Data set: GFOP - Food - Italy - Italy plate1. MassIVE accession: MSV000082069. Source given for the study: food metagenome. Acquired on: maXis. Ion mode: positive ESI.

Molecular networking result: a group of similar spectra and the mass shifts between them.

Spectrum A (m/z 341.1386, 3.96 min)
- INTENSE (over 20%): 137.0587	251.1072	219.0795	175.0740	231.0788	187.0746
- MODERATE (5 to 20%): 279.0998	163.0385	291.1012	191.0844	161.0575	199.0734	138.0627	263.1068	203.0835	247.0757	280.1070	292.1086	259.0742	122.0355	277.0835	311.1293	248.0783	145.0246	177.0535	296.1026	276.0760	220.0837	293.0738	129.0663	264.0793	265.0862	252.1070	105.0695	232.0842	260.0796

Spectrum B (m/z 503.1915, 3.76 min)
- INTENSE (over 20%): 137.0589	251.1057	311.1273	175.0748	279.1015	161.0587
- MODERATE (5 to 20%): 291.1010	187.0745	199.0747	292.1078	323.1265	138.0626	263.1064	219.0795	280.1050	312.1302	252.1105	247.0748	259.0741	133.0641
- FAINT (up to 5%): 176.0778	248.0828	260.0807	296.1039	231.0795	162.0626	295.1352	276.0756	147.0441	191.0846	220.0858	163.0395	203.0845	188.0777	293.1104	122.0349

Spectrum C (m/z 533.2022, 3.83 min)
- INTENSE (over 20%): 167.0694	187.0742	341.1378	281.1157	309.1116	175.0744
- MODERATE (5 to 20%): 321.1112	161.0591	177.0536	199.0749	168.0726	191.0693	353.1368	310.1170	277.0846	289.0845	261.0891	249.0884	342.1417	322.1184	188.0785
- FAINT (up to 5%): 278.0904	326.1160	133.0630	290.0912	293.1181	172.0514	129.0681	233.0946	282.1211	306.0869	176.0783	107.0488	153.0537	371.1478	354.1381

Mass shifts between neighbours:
C = B +CH2O (30.0107)
B = A +C6H10O5 (162.0529)

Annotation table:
B: Level 2: Dehydrodiconiferyl alcohol 4-O-beta-D-glucopyranoside | C26H32O11 | [M+H-H2O]+ | COc1cc(C2Oc3c(OC)cc(C=CCO)cc3C2CO)ccc1OC1OC(CO)C(O)C(O)C1O Isomers are not excluded.
C: Level 3: related to the [M+H-H2O]+ ion of Dehydrodiconiferyl alcohol 4-O-beta-D-glucopyranoside, COc1cc(C2Oc3c(OC)cc(C=CCO)cc3C2CO)ccc1OC1OC(CO)C(O)C(O)C1O, with +CH2O (+30.0106 Da). Ion formula C27H33O11+. The formula is firmer than the structure.
A: The ion is C20H21O5+.
